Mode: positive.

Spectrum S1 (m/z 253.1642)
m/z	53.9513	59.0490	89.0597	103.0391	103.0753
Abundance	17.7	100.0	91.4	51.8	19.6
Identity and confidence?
C11H25O6+; most likely C11H24O6 as [M+H]+. No structure assigned. Likely class: Organooxygen compounds. Confidence 0.99. Elutes at 0.9 min. Collision energy 50.
Peak formulas, by exact mass: 59.0490 C3H7O+; 89.0597 C4H9O2+; 103.0391 C4H7O3+; 103.0753 C5H11O2+
Candidates for C11H24O6 [M+H]+, with the chance of each: 21% 2,5,8,11,14-Pentaoxahexadecan-16-ol, COCCOCCOCCOCCOCCO; 79% something else

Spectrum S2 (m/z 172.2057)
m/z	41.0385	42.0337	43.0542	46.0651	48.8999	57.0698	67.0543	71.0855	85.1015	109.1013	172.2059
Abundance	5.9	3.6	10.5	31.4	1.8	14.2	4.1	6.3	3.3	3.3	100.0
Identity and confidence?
C11H26N+; most likely C11H25N as [M+H]+. No structure assigned. Likely class: Organonitrogen compounds. Confidence 0.95. Elutes at 0.9 min. Collision energy 50.
Peak formulas, by exact mass: 41.0385 C3H5+; 43.0542 C3H7+; 46.0651 C2H8N+; 57.0698 C4H9+; 71.0855 C5H11+; 85.1015 C6H13+; 172.2059 precursor
Candidates for C11H25N [M+H]+, with the chance of each: 46% N,N-dimethylnonan-1-amine, CCCCCCCCCN(C)C; 54% something else

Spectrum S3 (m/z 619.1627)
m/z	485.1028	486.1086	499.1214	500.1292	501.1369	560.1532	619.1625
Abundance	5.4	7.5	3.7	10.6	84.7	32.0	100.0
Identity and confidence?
No annotation. Elutes at 1.4 min. Collision energy 50.

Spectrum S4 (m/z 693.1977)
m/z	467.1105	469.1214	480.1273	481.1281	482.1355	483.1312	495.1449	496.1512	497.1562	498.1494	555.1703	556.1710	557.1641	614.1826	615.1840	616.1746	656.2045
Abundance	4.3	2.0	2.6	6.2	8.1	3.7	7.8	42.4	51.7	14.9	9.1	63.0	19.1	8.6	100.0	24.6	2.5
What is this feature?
Not annotated. Elutes at 1.6 min. Collision energy 50.

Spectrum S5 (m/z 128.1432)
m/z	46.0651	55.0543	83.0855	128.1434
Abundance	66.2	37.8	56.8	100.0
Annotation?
C8H18N+; most likely C8H17N as [M+H]+. No structure assigned. Confidence 0.99. Elutes at 1.6 min. Collision energy 50.
Peak formulas, by exact mass: 46.0651 C2H8N+; 55.0543 C4H7+; 83.0855 C6H11+; 128.1434 precursor
Candidates for C8H17N [M+H]+, with the chance of each: 30% N,N-Dimethylcyclohexanamine, CN(C)C1CCCCC1; 8% N-Ethylcyclohexylamine, CCNC1CCCCC1; 62% something else

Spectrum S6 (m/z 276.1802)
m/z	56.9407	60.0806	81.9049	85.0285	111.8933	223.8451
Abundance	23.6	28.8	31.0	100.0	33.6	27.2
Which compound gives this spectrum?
CAR 6:0;O, C13H25NO5, [M+H]+; acylcarnitine by its class-specific fragments. Elutes at 3.2 min. Collision energy 50.
Peak formulas, by exact mass: 60.0806 C3H10N+; 85.0285 C4H5O2+

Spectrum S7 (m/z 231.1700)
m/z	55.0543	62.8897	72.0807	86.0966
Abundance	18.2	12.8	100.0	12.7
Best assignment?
C11H23N2O3+; most likely C11H22N2O3 as [M+H]+. No structure assigned. Confidence 0.99. Elutes at 3.6 min. Collision energy 50.
Peak formulas, by exact mass: 55.0543 C4H7+; 72.0807 C4H10N+; 86.0966 C5H12N+
Candidates for C11H22N2O3 [M+H]+, with the chance of each: 8% Valylleucine, CC(C)CC(NC(=O)C(N)C(C)C)C(=O)O; 5% ValylIsoleucine, CCC(C)C(NC(=O)C(N)C(C)C)C(=O)O; 87% something else

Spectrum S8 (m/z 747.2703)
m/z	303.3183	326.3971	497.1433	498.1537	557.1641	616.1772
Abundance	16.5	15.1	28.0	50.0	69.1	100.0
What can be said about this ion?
Unassigned. Elutes at 4.7 min. Collision energy 50.

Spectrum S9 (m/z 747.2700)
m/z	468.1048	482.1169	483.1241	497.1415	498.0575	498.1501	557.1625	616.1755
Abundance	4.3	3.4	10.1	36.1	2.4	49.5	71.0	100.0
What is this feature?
Formula only (level 4): C33H37F3N8O9, [M+H]+. Elutes at 5.6 min. Collision energy 50.

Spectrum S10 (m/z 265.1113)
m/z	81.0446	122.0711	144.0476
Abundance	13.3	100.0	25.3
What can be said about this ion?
Ion formula C12H17N4OS+; adduct and structure open. Confidence 1.00. Elutes at 5.7 min. Collision energy 50.
Peak formulas, by exact mass: 81.0446 C4H5N2+; 122.0711 C6H8N3+; 144.0476 C6H10NOS+

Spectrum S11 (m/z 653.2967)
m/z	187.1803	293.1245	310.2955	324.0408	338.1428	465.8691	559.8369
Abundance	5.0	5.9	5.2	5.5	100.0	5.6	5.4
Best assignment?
C24H42N10NaO10+; most likely C12H21N5O5 as [2M+Na]+. No structure assigned. This ion alone may not settle the call. Confidence 0.91. Elutes at 6.1 min. Collision energy 50.
Peak formulas, by exact mass: 187.1803 C10H23N2O+; 293.1245 C13H17N4O4+; 310.2955 C17H36N5+

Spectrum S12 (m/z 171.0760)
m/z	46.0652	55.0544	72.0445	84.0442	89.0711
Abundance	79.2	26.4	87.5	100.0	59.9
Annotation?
Ion formula C7H11N2O3+; adduct and structure open. Confidence 0.99. Elutes at 6.1 min. Collision energy 50.
Peak formulas, by exact mass: 46.0652 C2H8N+; 55.0544 C4H7+; 72.0445 C3H6NO+; 84.0442 C4H6NO+; 89.0711 C3H9N2O+
Candidates, with the chance of each: 10% CC(=O)NC(=O)C1CCC(=O)N1 as [M+H]+ (in silico); 5% Aceglutamide, CC(=O)NC(CCC(N)=O)C(=O)O as [M+H-H2O]+; 85% something else

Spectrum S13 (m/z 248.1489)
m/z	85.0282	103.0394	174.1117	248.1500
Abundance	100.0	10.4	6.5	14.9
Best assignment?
Ion formula C11H22NO5+; adduct and structure open. Confidence 0.96. Elutes at 6.2 min. Collision energy 50.
Peak formulas, by exact mass: 85.0282 C4H5O2+; 103.0394 C4H7O3+; 174.1117 C8H16NO3+; 248.1500 precursor

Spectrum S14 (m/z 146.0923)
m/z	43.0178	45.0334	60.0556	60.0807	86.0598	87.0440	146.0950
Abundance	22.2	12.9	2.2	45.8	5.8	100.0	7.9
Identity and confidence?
Formula C5H11N3O2, ion [M+H]+. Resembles 4-guanidinobutanoic acid (N=C(N)NCCCC(=O)O) but not peak for peak; possibly an isomer. Elutes at 6.6 min. Collision energy 50.
Peak formulas, by exact mass: 43.0178 C2H3O+; 45.0334 C2H5O+; 86.0598 C4H8NO+; 87.0440 C4H7O2+

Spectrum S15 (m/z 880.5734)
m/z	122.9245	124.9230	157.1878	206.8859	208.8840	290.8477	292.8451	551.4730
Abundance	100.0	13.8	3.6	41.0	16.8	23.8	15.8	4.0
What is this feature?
No annotation. Elutes at 7.7 min. Collision energy 50.

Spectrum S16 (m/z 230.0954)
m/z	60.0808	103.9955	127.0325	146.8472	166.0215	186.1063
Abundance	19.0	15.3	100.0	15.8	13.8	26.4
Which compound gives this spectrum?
Ion formula C9H16N3O2S+; adduct and structure open. Likely class: Carboxylic acids and derivatives. Confidence 1.00. Elutes at 8.9 min. Collision energy 50.
Peak formulas, by exact mass: 60.0808 C3H10N+; 127.0325 C5H7N2S+; 186.1063 C8H16N3S+

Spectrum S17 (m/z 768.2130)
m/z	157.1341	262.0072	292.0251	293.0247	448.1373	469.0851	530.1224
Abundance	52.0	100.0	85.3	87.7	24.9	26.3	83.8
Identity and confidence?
Unknown. Elutes at 9.6 min. Collision energy 50.

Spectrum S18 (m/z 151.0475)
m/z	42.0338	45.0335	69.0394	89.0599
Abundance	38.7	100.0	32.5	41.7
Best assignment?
Ion formula C5H8N2NaO2+; adduct and structure open. This ion alone may not settle the call. Confidence 0.91. Elutes at 10.1 min. Collision energy 50.
Peak formulas, by exact mass: 42.0338 C2H4N+; 45.0335 C2H5O+

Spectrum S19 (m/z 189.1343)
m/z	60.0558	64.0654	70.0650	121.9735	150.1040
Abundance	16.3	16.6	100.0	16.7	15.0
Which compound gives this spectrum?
Ion formula C7H17N4O2+; adduct and structure open. Confidence 0.95. Elutes at 10.5 min. Collision energy 50.
Peak formulas, by exact mass: 70.0650 C4H8N+
Candidates for C7H16N4O2 [M+H]+, with the chance of each: 5% Arginine methyl ester, COC(=O)C(N)CCCN=C(N)N; 4% CC(=O)NC(CCCO)NC(=N)N (in silico); 3% Targinine, CNC(=N)NCCCC(N)C(=O)O; 88% something else

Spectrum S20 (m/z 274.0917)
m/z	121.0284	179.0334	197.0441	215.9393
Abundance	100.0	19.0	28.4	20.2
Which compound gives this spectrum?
Ion formula C11H16NO7+; adduct and structure open. Confidence 1.00. Elutes at 10.7 min. Collision energy 50.
Peak formulas, by exact mass: 121.0284 C7H5O2+; 179.0334 C9H7O4+; 197.0441 C9H9O5+

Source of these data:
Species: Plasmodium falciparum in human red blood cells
Acquired on: Thermo Orbitrap Exploris 240
Material: red blood cells
Time: 12 h
Dose: 41 µM
Strain: PfD7-GFP
Health: infected
Sample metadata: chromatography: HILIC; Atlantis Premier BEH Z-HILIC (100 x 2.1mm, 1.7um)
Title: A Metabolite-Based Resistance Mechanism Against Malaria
